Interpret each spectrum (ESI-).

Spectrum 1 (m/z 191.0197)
strong (>30%): 85.0295 [C4H5O2-] 87.0089 [C3H3O3-] 111.0093 [C5H3O3- (loss of CH4O4)]
medium (5-30%): 110.8633 112.9309 131.1685
Best structure, with high confidence: Citric acid, O=C(O)CC(O)(CC(=O)O)C(=O)O (C6H8O7, [M-H]-). tR 6.8 min. Collision energy 30.
Ranked candidates for C6H8O7 [M-H]-: 0.92 Citric acid, O=C(O)CC(O)(CC(=O)O)C(=O)O | 0.08 something else

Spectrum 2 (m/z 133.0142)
strong (>30%): 71.0139 [C3H3O2- (loss of CH2O3)] 115.0039 [C4H3O4- (loss of H2O)] 133.0148 [C4H5O5- precursor]
medium (5-30%): 72.9934 [C2HO3- (loss of C2H4O2)] 89.0246 [C3H5O3- (loss of CO2)]
weak (<5%): 59.0141 [C2H3O2- (loss of C2H2O3)] 98.9160
The ion is C4H5O5-. tR 6.6 min. Collision energy 40.

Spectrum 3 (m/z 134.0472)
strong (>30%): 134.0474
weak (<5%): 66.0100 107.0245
The ion is C5H4N5-. tR 6.8 min. Collision energy 10.

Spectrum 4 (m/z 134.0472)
strong (>30%): 134.0473 [C5H4N5- precursor]
weak (<5%): 66.0097 107.0364 [C4H3N4- (loss of HCN)] 107.0531 122.0786
The ion is C5H4N5-. tR 6.4 min. Collision energy 10.

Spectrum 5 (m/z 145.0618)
strong (>30%): 61.9884 66.0099 101.0722 [C4H9N2O- (loss of CO2)]
medium (5-30%): 117.1546
The ion is C5H9N2O3-. tR 6.7 min. Collision energy 30.

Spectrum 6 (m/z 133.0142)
strong (>30%): 71.0140 [C3H3O2- (loss of CH2O3)] 115.0038 [C4H3O4- (loss of H2O)] 133.0147 [C4H5O5- precursor]
medium (5-30%): 72.9932 [C2HO3- (loss of C2H4O2)] 89.0247 [C3H5O3- (loss of CO2)]
The ion is C4H5O5-. tR 6.4 min. Collision energy 40.

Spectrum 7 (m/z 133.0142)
strong (>30%): 71.0140 [C3H3O2- (loss of CH2O3)] 115.0038 [C4H3O4- (loss of H2O)] 133.0149 [C4H5O5- precursor]
medium (5-30%): 72.9934 [C2HO3- (loss of C2H4O2)] 89.0247 [C3H5O3- (loss of CO2)]
The ion is C4H5O5-. tR 6.8 min. Collision energy 40.

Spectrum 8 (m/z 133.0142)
strong (>30%): 71.0139 [C3H3O2- (loss of CH2O3)] 115.0037 [C4H3O4- (loss of H2O)] 133.0147 [C4H5O5- precursor]
medium (5-30%): 72.9932 [C2HO3- (loss of C2H4O2)] 89.0244 [C3H5O3- (loss of CO2)]
weak (<5%): 56.9021
The ion is C4H5O5-. Likely class: Hydroxy acids and derivatives. tR 6.3 min. Collision energy 40.

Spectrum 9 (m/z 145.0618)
strong (>30%): 61.9884 66.0099 98.1356 101.0724 [C4H9N2O- (loss of CO2)] 145.0623 [C5H9N2O3- precursor]
The ion is C5H9N2O3-. tR 6.3 min. Collision energy 30.

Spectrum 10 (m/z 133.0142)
strong (>30%): 71.0139 [C3H3O2- (loss of CH2O3)] 115.0038 [C4H3O4- (loss of H2O)] 133.0146 [C4H5O5- precursor]
medium (5-30%): 72.9933 [C2HO3- (loss of C2H4O2)] 89.0248 [C3H5O3- (loss of CO2)]
The ion is C4H5O5-. tR 6.5 min. Collision energy 40.

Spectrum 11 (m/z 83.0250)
strong (>30%): 83.0251 [C3H3N2O- precursor]
medium (5-30%): 68.0017 [C2N2O-•]
weak (<5%): 74.9801 79.8929
C3H3N2O-; most likely C3H4N2O as [M-H]-. No structure assigned. tR 6.7 min. Collision energy 40.

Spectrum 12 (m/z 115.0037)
strong (>30%): 71.0140 [C3H3O2- (loss of CO2)] 115.0041 [C4H3O4- precursor]
medium (5-30%): 89.9732
C4H3O4-; most likely C4H4O4 as [M-H]-. No structure assigned. tR 6.5 min. Collision energy 10.
Ranked candidates for C4H4O4 [M-H]-: 0.22 Fumaric acid, O=C(O)C=CC(=O)O | 0.05 3-hydroxy-4-oxobut-2-enoic acid, O=CC(O)=CC(=O)O | 0.73 something else

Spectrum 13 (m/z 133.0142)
strong (>30%): 71.0139 [C3H3O2- (loss of CH2O3)] 115.0038 [C4H3O4- (loss of H2O)] 133.0146 [C4H5O5- precursor]
medium (5-30%): 72.9933 [C2HO3- (loss of C2H4O2)] 89.0247 [C3H5O3- (loss of CO2)]
weak (<5%): 92.1142
The ion is C4H5O5-. tR 6.4 min. Collision energy 40.

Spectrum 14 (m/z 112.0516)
strong (>30%): 112.0518 [C4H6N3O- precursor]
medium (5-30%): 68.0017 [C2N2O-•]
weak (<5%): 69.0095 [C2HN2O- (loss of C2H5N)] 110.0359
C4H6N3O-; most likely C4H7N3O as [M-H]-. No structure assigned. tR 6.4 min. Collision energy 40.
Ranked candidates for C4H7N3O [M-H]-: 0.16 Creatinine, CN1CC(=O)NC1=N | 0.16 3-cyano-1,1-dimethylurea, CN(C)C(=O)NC#N | 0.68 something else

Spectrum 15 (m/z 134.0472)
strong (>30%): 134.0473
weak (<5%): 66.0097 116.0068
The ion is C5H4N5-. tR 6.6 min. Collision energy 10.

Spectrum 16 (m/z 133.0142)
strong (>30%): 71.0139 [C3H3O2- (loss of CH2O3)] 115.0039 [C4H3O4- (loss of H2O)] 133.0144 [C4H5O5- precursor]
medium (5-30%): 72.9933 [C2HO3- (loss of C2H4O2)] 89.0242 [C3H5O3- (loss of CO2)]
The ion is C4H5O5-. tR 6.7 min. Collision energy 40.

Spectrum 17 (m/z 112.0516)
strong (>30%): 112.0518 [C4H6N3O- precursor]
medium (5-30%): 68.0016 [C2N2O-•]
weak (<5%): 69.0095 [C2HN2O- (loss of C2H5N)] 110.0357
C4H6N3O-; most likely C4H7N3O as [M-H]-. No structure assigned. tR 6.7 min. Collision energy 40.
Ranked candidates for C4H7N3O [M-H]-: 0.16 Creatinine, CN1CC(=O)NC1=N | 0.16 3-cyano-1,1-dimethylurea, CN(C)C(=O)NC#N | 0.68 something else

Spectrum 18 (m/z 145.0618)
strong (>30%): 61.9885 66.0100 71.0504 [C4H7O- (loss of CH2N2O2)] 107.0611
The ion is C5H9N2O3-. tR 6.4 min. Collision energy 30.

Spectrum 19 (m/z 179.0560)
strong (>30%): 87.0091 [C3H3O3- (loss of C3H8O3)] 129.1079 161.0456 [C6H9O5- (loss of H2O)] 179.0570 [C6H11O6- precursor]
medium (5-30%): 125.0250 [C6H5O3- (loss of 3 H2O)] 126.1224 175.9011
C6H11O6-; most likely C6H12O6 as [M-H]-. No structure assigned. tR 6.8 min. Collision energy 30.
Ranked candidates for C6H12O6 [M-H]-: 0.34 myo-Inositol, OC1C(O)C(O)C(O)C(O)C1O | 0.66 something else

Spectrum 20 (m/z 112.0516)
strong (>30%): 112.0518 [C4H6N3O- precursor]
medium (5-30%): 68.0017 [C2N2O-•]
weak (<5%): 58.0300 [C2H4NO- (loss of C2H2N2)] 110.0358
C4H6N3O-; most likely C4H7N3O as [M-H]-. No structure assigned. tR 6.3 min. Collision energy 40.
Ranked candidates for C4H7N3O [M-H]-: 0.16 Creatinine, CN1CC(=O)NC1=N | 0.16 3-cyano-1,1-dimethylurea, CN(C)C(=O)NC#N | 0.68 something else

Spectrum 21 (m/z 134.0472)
strong (>30%): 134.0474 [C5H4N5- precursor]
weak (<5%): 66.0098 107.0242 107.0356 [C4H3N4- (loss of HCN)]
The ion is C5H4N5-. tR 6.7 min. Collision energy 10.

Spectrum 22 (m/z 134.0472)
strong (>30%): 134.0474 [C5H4N5- precursor]
weak (<5%): 66.0098 107.0241 107.0373 [C4H3N4- (loss of HCN)] 116.0066
The ion is C5H4N5-. tR 6.3 min. Collision energy 10.

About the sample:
Mass spectrometer: Thermo Orbitrap Exploris 120
Run type: pooled QC
Method: QC scan range m/z 70-1050
Run details: chromatography: HILIC; Atlantis Premier BEH Z-HILIC Column (2.1 × 100 mm, 1.7 μm); material: Colon
Project: Untargeted metabolomics of the colon tissues from TIGARf/f mice and TIGARf/fVil1-Cre mice
